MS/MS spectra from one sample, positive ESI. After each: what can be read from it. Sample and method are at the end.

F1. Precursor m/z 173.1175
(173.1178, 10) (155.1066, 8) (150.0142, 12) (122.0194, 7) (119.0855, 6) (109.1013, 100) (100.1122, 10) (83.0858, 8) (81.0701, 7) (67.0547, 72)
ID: Fragment formulas: 109.1013 C8H13+, 67.0547 C5H7+. Ion C9H17O3+, likely [M+H]+ of C9H16O3; structure open. RT = 8.4 min

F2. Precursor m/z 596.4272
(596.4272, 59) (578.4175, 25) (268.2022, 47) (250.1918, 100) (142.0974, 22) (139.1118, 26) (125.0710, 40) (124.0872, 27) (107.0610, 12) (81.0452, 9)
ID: Main product ions: 578.4175 C32H56N3O6+, 268.2022 C14H26N3O2+, 250.1918 C14H24N3O+, 139.1118 C9H15O+, 125.0710 C6H9N2O+, 124.0872 C6H10N3+. Best formula C32H57N3O7 as [M+H]+; not identified further. RT = 8.4 min

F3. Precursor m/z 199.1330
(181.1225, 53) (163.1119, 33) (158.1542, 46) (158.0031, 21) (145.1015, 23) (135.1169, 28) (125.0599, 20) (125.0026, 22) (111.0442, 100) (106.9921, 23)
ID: Peaks explained: 181.1225 C11H17O2+, 163.1119 C11H15O+, 111.0442 C6H7O2+. Ion C11H19O3+, likely [M+H]+ of C11H18O3; structure open. RT = 8.4 min

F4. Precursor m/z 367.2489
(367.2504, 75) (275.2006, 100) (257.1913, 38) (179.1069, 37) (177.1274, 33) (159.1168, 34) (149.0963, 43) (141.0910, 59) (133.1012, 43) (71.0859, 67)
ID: Fragment formulas: 275.2006 C18H27O2+, 141.0910 C8H13O2+, 71.0859 C5H11+. The ion is C21H35O5+. RT = 8.4 min

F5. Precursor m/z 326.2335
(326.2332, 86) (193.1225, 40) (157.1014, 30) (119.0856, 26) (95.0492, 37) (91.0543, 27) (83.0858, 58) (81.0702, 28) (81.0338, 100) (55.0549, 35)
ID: Fragment formulas: 193.1225 C12H17O2+, 157.1014 C12H13+, 95.0492 C6H7O+, 83.0858 C6H11+, 81.0338 C5H5O+, 55.0549 C4H7+. Ion formula probably C18H32NO4+. RT = 8.4 min

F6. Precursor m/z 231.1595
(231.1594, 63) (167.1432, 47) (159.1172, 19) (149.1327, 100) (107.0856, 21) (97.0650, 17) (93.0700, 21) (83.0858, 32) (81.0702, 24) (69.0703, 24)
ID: Fragments: 167.1432 C11H19O+, 149.1327 C11H17+. Ion C12H23O4+, likely [M+H]+ of C12H22O4; structure open. Class: Fatty Acyls. RT = 8.5 min.
Chance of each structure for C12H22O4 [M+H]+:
  Dodecanedioic acid, O=C(O)CCCCCCCCCCC(=O)O, p=0.39
  other, p=0.61

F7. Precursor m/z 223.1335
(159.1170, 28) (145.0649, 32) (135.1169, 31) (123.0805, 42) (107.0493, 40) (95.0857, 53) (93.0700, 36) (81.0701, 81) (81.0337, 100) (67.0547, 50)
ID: Main product ions: 95.0857 C7H11+, 81.0701 C6H9+, 81.0337 C5H5O+. The ion is C13H19O3+. RT = 8.6 min

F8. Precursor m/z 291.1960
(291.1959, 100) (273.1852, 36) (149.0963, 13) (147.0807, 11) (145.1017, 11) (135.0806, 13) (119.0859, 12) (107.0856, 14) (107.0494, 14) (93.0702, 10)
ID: Assigned ions: 273.1852 C18H25O2+, 107.0856 C8H11+, 107.0494 C7H7O+. The ion is C18H27O3+. RT = 8.6 min

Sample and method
Instrument: Q Exactive
Sample: method: reverse phase C18, positive ESI, Q Exactive; material: Tomato; extract: methanol-water 1:1
Data set: Burger ingredients common human diet
Accession: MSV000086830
